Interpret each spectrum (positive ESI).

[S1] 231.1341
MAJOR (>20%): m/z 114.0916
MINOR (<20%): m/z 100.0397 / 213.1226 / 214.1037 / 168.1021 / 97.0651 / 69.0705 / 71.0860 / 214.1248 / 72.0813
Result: Ion formula C10H19N2O4+; adduct and structure open. Confidence 1.00. Elutes at 88 s.
Candidates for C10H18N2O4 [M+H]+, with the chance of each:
  4-[(6-amino-6-oxohexyl)amino]-4-oxobutanoic acid, NC(=O)CCCCCNC(=O)CCC(=O)O 18%
  none of these 82%
Assigned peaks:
  168.1021 C9H14NO2+ loss of CH5NO2
  114.0916 C6H12NO+
  100.0397 C4H6NO2+
  97.0651 C6H9O+
  72.0813 C4H10N+
  71.0860 C5H11+
  69.0705 C5H9+

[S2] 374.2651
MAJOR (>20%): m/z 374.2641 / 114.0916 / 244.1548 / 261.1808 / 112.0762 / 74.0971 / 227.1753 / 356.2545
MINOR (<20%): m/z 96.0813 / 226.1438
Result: Likely formula C18H35N3O5 ([M+H]+, ion C18H36N3O5+). Confidence 0.98. Elutes at 91 s.
Candidates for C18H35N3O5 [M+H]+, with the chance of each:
  6-amino-7-(6-aminohexanoylamino)dodecanedioic acid, NCCCCCC(=O)NC(CCCCC(=O)O)C(N)CCCCC(=O)O 12%
  NCCCCCC(=O)NCCCCCC(=O)NCCCC(O)CC(=O)O (in silico) 6%
  none of these 82%
Assigned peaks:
  374.2641 C18H36N3O5+ precursor
  356.2545 C18H34N3O4+ loss of H2O
  261.1808 C12H25N2O4+
  244.1548 C12H22NO4+
  227.1753 C12H23N2O2+
  226.1438 C12H20NO3+
  114.0916 C6H12NO+
  112.0762 C6H10NO+
  96.0813 C6H10N+
  74.0971 C4H12N+

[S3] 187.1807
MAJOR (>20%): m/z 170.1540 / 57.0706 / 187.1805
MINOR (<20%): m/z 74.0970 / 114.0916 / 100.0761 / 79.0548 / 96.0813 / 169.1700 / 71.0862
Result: Likely formula C10H22N2O ([M+H]+, ion C10H23N2O+). Confidence 0.98. Elutes at 94 s.
Assigned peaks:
  187.1805 C10H23N2O+ precursor
  170.1540 C10H20NO+ loss of NH3
  114.0916 C6H12NO+ loss of C4H11N
  100.0761 C5H10NO+ loss of C5H13N
  74.0970 C4H12N+
  57.0706 C4H9+

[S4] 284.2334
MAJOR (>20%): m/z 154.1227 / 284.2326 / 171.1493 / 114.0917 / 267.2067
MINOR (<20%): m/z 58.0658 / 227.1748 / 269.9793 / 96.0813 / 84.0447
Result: Likely formula C15H29N3O2 ([M+H]+, ion C15H30N3O2+). Confidence 0.97. Elutes at 101 s.
Assigned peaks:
  284.2326 C15H30N3O2+ precursor
  267.2067 C15H27N2O2+ loss of NH3
  171.1493 C9H19N2O+
  154.1227 C9H16NO+
  114.0917 C6H12NO+
  96.0813 C6H10N+
  84.0447 C4H6NO+
  58.0658 C3H8N+

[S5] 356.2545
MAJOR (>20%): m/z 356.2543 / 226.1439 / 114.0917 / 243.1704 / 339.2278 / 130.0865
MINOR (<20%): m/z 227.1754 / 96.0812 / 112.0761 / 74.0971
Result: Ion formula C18H34N3O4+; adduct and structure open. Confidence 0.99. Elutes at 106 s.
Assigned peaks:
  356.2543 C18H34N3O4+ precursor
  243.1704 C12H23N2O3+
  227.1754 C12H23N2O2+
  226.1439 C12H20NO3+
  130.0865 C6H12NO2+
  114.0917 C6H12NO+
  112.0761 C6H10NO+
  96.0812 C6H10N+
  74.0971 C4H12N+

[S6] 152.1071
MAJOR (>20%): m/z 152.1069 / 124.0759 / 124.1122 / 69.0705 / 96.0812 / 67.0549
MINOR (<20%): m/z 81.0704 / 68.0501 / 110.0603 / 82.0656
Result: Ion formula C9H14NO+; adduct and structure open. Confidence 1.00. Elutes at 108 s.
Assigned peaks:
  152.1069 C9H14NO+ precursor
  124.1122 C8H14N+ loss of CO
  124.0759 C7H10NO+ loss of C2H4
  110.0603 C6H8NO+ loss of C3H6
  96.0812 C6H10N+ loss of C3H4O
  82.0656 C5H8N+ loss of C4H6O
  81.0704 C6H9+ loss of C3H5NO
  69.0705 C5H9+ loss of C4H5NO
  68.0501 C4H6N+ loss of C5H8O
  67.0549 C5H7+ loss of C4H7NO

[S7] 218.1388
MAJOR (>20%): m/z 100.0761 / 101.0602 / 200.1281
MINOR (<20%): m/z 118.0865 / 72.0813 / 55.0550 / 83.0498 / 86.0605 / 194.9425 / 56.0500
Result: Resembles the [M+H]+ spectrum of 3-hydroxynonanoyl 2-aminopentanoic acid (CCCCCCC(O)CC(=O)NC(CCC)C(=O)O, m/z 274.2013); the precursor differs by -C4H8. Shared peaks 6, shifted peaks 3. That gives C10H19NO4 ([M+H]+). Likely change: C4H8 fewer (shorter chain). The scaffold is a hypothesis. Elutes at 109 s.
Assigned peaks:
  200.1281 C10H18NO3+ loss of H2O
  118.0865 C5H12NO2+
  101.0602 C5H9O2+
  100.0761 C5H10NO+
  83.0498 C5H7O+
  56.0500 C3H6N+
  55.0550 C4H7+

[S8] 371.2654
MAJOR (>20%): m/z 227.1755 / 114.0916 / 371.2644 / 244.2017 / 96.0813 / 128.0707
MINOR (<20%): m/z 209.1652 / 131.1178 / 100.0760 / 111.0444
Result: Likely formula C18H34N4O4 ([M+H]+, ion C18H35N4O4+). Confidence 0.93. Elutes at 109 s.
Assigned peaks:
  371.2644 C18H35N4O4+ precursor
  227.1755 C12H23N2O2+
  209.1652 C12H21N2O+
  131.1178 C6H15N2O+
  128.0707 C6H10NO2+
  114.0916 C6H12NO+
  111.0444 C6H7O2+
  100.0760 C5H10NO+
  96.0813 C6H10N+

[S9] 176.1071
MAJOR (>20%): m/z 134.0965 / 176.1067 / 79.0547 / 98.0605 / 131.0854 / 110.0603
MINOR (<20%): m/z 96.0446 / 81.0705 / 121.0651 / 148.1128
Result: Ion formula C11H14NO+; adduct and structure open. Confidence 1.00. Elutes at 110 s.
Assigned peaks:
  176.1067 C11H14NO+ precursor
  148.1128 C10H14N+ loss of CO
  134.0965 C9H12N+ loss of C2H2O
  131.0854 C10H11+ loss of CH3NO
  121.0651 C8H9O+ loss of C3H5N
  110.0603 C6H8NO+ loss of C5H6
  98.0605 C5H8NO+ loss of C6H6
  96.0446 C5H6NO+ loss of C6H8
  81.0705 C6H9+ loss of C5H5NO
  79.0547 C6H7+ loss of C5H7NO

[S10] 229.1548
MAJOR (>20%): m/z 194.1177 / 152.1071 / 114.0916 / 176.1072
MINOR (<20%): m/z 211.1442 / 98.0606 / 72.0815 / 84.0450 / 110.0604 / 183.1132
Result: Ion formula probably C11H21N2O3+. Confidence 0.90. Elutes at 110 s.
Assigned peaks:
  211.1442 C11H19N2O2+ loss of H2O
  194.1177 C11H16NO2+ loss of H2O + NH3
  183.1132 C9H15N2O2+ loss of C2H6O
  176.1072 C11H14NO+ loss of 2 H2O + NH3
  152.1071 C9H14NO+ loss of C2H7NO2
  114.0916 C6H12NO+
  110.0604 C6H8NO+
  98.0606 C5H8NO+
  84.0450 C4H6NO+
  72.0815 C4H10N+

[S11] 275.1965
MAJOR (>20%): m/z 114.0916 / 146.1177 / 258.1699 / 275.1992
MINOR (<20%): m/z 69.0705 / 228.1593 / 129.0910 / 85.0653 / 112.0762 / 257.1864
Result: Likely formula C13H26N2O4 ([M+H]+, ion C13H27N2O4+). Confidence 0.98. Elutes at 112 s.
Assigned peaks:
  275.1992 C13H27N2O4+ precursor
  258.1699 C13H24NO4+ loss of NH3
  257.1864 C13H25N2O3+ loss of H2O
  228.1593 C12H22NO3+ loss of CH5NO
  146.1177 C7H16NO2+
  129.0910 C7H13O2+
  114.0916 C6H12NO+
  112.0762 C6H10NO+
  85.0653 C5H9O+
  69.0705 C5H9+

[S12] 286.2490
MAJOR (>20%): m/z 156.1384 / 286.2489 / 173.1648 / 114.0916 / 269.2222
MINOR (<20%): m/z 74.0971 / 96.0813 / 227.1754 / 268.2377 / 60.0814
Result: Likely formula C15H31N3O2 ([M+H]+, ion C15H32N3O2+). Confidence 0.99. Elutes at 116 s.
Candidates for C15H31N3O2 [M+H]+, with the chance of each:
  6-amino-N-[6-oxo-6-(propylamino)hexyl]hexanamide, CCCNC(=O)CCCCCNC(=O)CCCCCN 30%
  none of these 70%
Assigned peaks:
  286.2489 C15H32N3O2+ precursor
  227.1754 C12H23N2O2+ loss of C3H9N
  173.1648 C9H21N2O+
  156.1384 C9H18NO+
  114.0916 C6H12NO+
  96.0813 C6H10N+
  74.0971 C4H12N+
  60.0814 C3H10N+

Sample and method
Source given for the study: environmental samples
MS platform: Q Exactive HF
Preparation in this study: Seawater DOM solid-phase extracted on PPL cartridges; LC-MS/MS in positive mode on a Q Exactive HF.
Extract: PPL solid-phase extraction
Setting: incubation experiment E3
Method: LC-MS/MS positive mode, Q Exactive HF
Material: seawater dissolved organic matter
Study: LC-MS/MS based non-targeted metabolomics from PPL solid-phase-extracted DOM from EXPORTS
Tags: DOM, LC-MS/MS
Repository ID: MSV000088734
